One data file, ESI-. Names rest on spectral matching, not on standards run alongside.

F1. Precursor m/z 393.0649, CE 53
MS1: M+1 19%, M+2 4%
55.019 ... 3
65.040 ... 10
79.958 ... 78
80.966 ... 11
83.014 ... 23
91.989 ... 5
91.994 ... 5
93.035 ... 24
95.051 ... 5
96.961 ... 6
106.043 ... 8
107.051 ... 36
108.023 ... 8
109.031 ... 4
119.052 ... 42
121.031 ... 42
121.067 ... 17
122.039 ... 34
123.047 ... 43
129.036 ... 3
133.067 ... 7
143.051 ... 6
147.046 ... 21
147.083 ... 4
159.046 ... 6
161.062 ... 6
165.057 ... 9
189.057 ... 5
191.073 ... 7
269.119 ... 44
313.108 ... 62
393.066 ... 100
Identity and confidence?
Ion C18H17O8S-, likely [M-H]- of C18H18O8S; structure open. Class: Furanoid lignans. (p = 0.99). It comes off at 1.5 min.
Assigned peaks: 55.019: C3H3O- | 65.040: C5H5- | 80.966: HO3S- | 83.014: C4H3O2- | 93.035: C6H5O- | 95.051: C6H7O- | 96.961: HO4S- | 106.043: C7H6O-• | 143.051: C10H7O- | 165.057: C9H9O3- | 269.119: C17H17O3- (loss of CO5S) | 313.108: C18H17O5- (loss of SO3) | 393.066: precursor

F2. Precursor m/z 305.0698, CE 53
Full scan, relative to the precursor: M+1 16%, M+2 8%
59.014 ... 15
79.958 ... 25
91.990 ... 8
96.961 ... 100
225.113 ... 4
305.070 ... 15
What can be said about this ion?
Ion C12H17O7S-, likely [M-H]- of C12H18O7S; structure open. (p = 0.97). It comes off at 2.2 min.
Assigned peaks: 59.014: C2H3O2- | 96.961: HO4S- | 225.113: C12H17O4- (loss of SO3) | 305.070: precursor
Chance of each structure for C12H18O7S [M-H]-: Sulfo jasmonate, O=C(O)CC1CCC(=O)C1CC=CCCOS(=O)(=O)O: 0.30 | CC(C=CCC1C(=O)CCC1CC(=O)O)OS(=O)(=O)O: 0.07 | not listed: 0.63

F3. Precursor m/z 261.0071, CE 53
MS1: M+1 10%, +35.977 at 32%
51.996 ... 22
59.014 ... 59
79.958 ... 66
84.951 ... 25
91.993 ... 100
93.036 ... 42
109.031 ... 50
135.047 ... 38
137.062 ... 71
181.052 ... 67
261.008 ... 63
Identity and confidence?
Ion C9H9O7S-, likely [M-H]- of C9H10O7S; structure open. Class: Phenylpropanoic acids. (p = 0.97). It comes off at 3.3 min.
Assigned peaks: 51.996: C3O-• | 59.014: C2H3O2- | 93.036: C6H5O- (loss of C3H4O6S) | 261.008: precursor

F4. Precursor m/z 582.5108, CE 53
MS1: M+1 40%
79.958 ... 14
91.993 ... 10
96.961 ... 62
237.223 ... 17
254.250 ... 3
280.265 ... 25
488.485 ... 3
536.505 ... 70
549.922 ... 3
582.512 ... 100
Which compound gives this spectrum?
The ion is C35H68NO5-. Class: Sphingolipids. (p = 1.00). It comes off at 0.9 min.
Assigned peaks: 237.223: C16H29O- | 254.250: C16H32NO- | 280.265: C18H34NO- | 488.485: C33H62NO- (loss of C2H6O4) | 536.505: C34H66NO3- (loss of CH2O2) | 582.512: precursor

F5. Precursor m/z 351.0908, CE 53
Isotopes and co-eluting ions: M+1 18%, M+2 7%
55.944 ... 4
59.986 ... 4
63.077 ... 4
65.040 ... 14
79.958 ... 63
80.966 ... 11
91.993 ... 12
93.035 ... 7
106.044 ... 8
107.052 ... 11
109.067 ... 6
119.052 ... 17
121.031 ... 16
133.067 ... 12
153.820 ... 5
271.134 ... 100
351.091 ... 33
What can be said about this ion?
Ion C17H19O6S-, likely [M-H]- of C17H20O6S; structure open. (p = 0.96). It comes off at 2.0 min.
Assigned peaks: 65.040: C5H5- | 80.966: HO3S- | 93.035: C6H5O- | 271.134: C17H19O3- (loss of SO3) | 351.091: precursor

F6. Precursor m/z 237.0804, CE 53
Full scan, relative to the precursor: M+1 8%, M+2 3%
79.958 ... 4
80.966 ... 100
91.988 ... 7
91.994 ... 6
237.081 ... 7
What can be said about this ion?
Ion C9H17O5S-, likely [M-H]- of C9H18O5S; structure open. (p = 0.97). It comes off at 2.6 min.
Assigned peaks: 80.966: HO3S- (loss of C9H16O2) | 237.081: precursor
Chance of each structure for C9H18O5S [M-H]-: CCCCCCOC(=O)CCS(=O)(=O)O (in silico): 0.12 | not listed: 0.88

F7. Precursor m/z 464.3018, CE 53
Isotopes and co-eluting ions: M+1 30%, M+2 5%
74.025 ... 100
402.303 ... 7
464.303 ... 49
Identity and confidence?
glycocholic acid, C26H43NO6, [M-H]-, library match (level 2). SMILES N(CC(=O)O)C(=O)CCC(C)C1CCC2C3C(O)CC4CC(O)CCC4(C)C3CC(O)C12C. Belongs to Lipids and lipid-like molecules > Steroids and steroid derivatives. It comes off at 2.7 min.
Assigned peaks: 74.025: C2H4NO2- glycinate | 464.303: precursor

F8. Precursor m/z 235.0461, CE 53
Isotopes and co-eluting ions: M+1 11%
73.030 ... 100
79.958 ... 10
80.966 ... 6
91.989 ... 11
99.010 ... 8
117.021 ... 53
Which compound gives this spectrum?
The ion is C8H11O8-. (p = 0.98). It comes off at 1.9 min.
Assigned peaks: 73.030: C3H5O2- (loss of C5H6O6) | 99.010: C4H3O3- (loss of C4H8O5)

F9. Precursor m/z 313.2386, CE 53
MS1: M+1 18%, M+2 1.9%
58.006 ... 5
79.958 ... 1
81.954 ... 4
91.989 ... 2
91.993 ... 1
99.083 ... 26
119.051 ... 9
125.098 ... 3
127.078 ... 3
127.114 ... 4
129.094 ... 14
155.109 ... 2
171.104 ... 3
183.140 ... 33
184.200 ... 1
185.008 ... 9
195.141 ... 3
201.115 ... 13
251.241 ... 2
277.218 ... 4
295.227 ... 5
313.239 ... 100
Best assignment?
The ion is C18H33O4-. Class: Fatty Acyls. (p = 1.00). It comes off at 1.0 min.
Assigned peaks: 99.083: C6H11O- | 171.104: C9H15O3- (loss of C9H18O) | 183.140: C11H19O2- (loss of C7H14O2) | 277.218: C18H29O2- (loss of 2 H2O) | 295.227: C18H31O3- (loss of H2O) | 313.239: precursor

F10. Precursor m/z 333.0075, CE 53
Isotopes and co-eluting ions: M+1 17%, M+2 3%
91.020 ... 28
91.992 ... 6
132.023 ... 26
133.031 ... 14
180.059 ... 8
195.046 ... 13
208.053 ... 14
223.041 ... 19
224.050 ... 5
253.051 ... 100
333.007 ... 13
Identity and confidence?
Ion C15H9O7S-, likely [M-H]- of C15H10O7S; structure open. Class: Isoflavonoids. (p = 0.99). It comes off at 1.7 min.
Assigned peaks: 195.046: C13H7O2- (loss of C2H2O5S) | 208.053: C14H8O2-• | 253.051: C15H9O4- (loss of SO3) | 333.007: precursor
Chance of each structure for C15H10O7S [M-H]-: [3-(4-hydroxyphenyl)-4-oxochromen-7-yl] hydrogen sulfate, O=c1c(-c2ccc(O)cc2)coc2cc(OS(=O)(=O)O)ccc12: 0.06 | Daidzein 4'-sulfate, O=c1c(-c2ccc(OS(=O)(=O)O)cc2)coc2cc(O)ccc12: 0.06 | not listed: 0.88

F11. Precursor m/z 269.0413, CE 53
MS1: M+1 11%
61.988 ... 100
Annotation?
The ion is C10H9N2O7-. (p = 0.93). It comes off at 3.0 min.

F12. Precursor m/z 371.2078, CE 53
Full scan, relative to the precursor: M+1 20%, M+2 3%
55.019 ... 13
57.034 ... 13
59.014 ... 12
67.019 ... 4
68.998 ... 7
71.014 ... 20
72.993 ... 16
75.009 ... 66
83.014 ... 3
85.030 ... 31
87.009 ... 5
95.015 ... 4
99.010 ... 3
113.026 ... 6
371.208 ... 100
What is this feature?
Ion formula probably C19H31O7-. (p = 0.70). It comes off at 1.6 min.
Assigned peaks: 55.019: C3H3O- | 57.034: C3H5O- | 59.014: C2H3O2- | 67.019: C4H3O- | 68.998: C3HO2- | 71.014: C3H3O2- | 72.993: C2HO3- | 75.009: C2H3O3- | 83.014: C4H3O2- | 85.030: C4H5O2- | 87.009: C3H3O3- | 95.015: C5H3O2- | 99.010: C4H3O3- | 371.208: precursor

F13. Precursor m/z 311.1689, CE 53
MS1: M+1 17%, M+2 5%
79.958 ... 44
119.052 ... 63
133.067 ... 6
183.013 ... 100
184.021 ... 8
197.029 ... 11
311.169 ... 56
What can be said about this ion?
Ion C17H27O3S-, likely [M-H]- of C17H28O3S; structure open. Class: Benzene and substituted derivatives. (p = 0.95). It comes off at 1.0 min.
Assigned peaks: 183.013: C8H7O3S- (loss of C9H20) | 197.029: C9H9O3S- (loss of C8H18) | 311.169: precursor
Chance of each structure for C17H28O3S [M-H]-: 4-undecan-3-ylbenzenesulfonic acid, CCCCCCCCC(CC)c1ccc(S(=O)(=O)O)cc1: 0.13 | 4-undecan-6-ylbenzenesulfonic acid, CCCCCC(CCCCC)c1ccc(S(=O)(=O)O)cc1: 0.11 | C11-LAS, CCCCCCC(CCCC)c1ccc(S(=O)(=O)O)cc1: 0.07 | 4-undecan-2-ylbenzenesulfonic acid, CCCCCCCCCC(C)c1ccc(S(=O)(=O)O)cc1: 0.07 | not listed: 0.62

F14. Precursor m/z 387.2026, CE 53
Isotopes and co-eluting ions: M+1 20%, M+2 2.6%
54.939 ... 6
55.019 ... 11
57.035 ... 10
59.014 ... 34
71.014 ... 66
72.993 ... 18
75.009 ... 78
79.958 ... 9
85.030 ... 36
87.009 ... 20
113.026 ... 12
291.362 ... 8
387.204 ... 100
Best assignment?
Ion C19H31O8-, likely [M-H]- of C19H32O8; structure open. (p = 0.88). It comes off at 2.4 min.
Assigned peaks: 55.019: C3H3O- | 57.035: C3H5O- | 59.014: C2H3O2- | 71.014: C3H3O2- | 72.993: C2HO3- | 75.009: C2H3O3- | 85.030: C4H5O2- | 87.009: C3H3O3- | 387.204: precursor

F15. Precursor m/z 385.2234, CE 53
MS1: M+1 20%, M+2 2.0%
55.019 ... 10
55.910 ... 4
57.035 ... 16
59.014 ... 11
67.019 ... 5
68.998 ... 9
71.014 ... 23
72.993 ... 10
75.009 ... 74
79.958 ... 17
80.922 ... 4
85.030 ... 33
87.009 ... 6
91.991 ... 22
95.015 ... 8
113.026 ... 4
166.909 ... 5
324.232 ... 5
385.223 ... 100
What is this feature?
Ion formula probably C20H33O7-. (p = 0.67). It comes off at 1.0 min.
Assigned peaks: 55.019: C3H3O- | 57.035: C3H5O- | 59.014: C2H3O2- | 67.019: C4H3O- | 68.998: C3HO2- | 71.014: C3H3O2- | 72.993: C2HO3- | 75.009: C2H3O3- | 85.030: C4H5O2- | 87.009: C3H3O3- | 385.223: precursor

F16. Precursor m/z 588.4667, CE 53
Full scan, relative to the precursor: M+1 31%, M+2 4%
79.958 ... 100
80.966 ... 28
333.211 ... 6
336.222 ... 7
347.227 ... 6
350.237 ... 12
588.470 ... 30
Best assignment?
Ion C33H66NO5S-, likely [M-H]- of C33H67NO5S; structure open. Class: Fatty Acyls. (p = 0.98). It comes off at 0.9 min.
Assigned peaks: 80.966: HO3S- | 333.211: C17H33O4S- | 336.222: C16H34NO4S- | 347.227: C18H35O4S- | 350.237: C17H36NO4S- | 588.470: precursor
Chance of each structure for C33H67NO5S [M-H]-: 3-hydroxy-2-(pentadecanoylamino)octadecane-1-sulfonic acid, CCCCCCCCCCCCCCCC(O)C(CS(=O)(=O)O)NC(=O)CCCCCCCCCCCCCC: 0.07 | 2-(hexadecanoylamino)-3-hydroxyheptadecane-1-sulfonic acid, CCCCCCCCCCCCCCCC(=O)NC(CS(=O)(=O)O)C(O)CCCCCCCCCCCCCC: 0.04 | not listed: 0.89

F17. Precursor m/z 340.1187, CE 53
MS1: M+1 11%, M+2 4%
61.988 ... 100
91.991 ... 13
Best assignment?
The ion is best explained as C19H18NO5-. It comes off at 1.1 min.

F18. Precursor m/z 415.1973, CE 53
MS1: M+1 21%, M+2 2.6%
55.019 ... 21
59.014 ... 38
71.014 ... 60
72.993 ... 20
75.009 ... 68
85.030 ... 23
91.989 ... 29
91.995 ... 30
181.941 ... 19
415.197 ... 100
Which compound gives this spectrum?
Ion C20H31O9-, likely [M-H]- of C20H32O9; structure open. (p = 0.90). It comes off at 2.5 min.
Assigned peaks: 55.019: C3H3O- | 59.014: C2H3O2- | 71.014: C3H3O2- | 72.993: C2HO3- | 75.009: C2H3O3- | 85.030: C4H5O2- | 415.197: precursor

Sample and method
Instrument: Thermo Q Exactive Orbitrap
Preparation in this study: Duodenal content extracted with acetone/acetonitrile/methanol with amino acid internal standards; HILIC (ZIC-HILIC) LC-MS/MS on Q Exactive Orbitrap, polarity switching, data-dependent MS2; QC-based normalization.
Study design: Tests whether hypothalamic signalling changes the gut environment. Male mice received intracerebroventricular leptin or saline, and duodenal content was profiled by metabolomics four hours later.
This injection: run type: pooled QC; treatment group: Quality Control; chromatography: HILIC; Merck SeQuant ZIC-HILIC (150 x 2.1 mm, 5 µm); material: Duodenum
Project: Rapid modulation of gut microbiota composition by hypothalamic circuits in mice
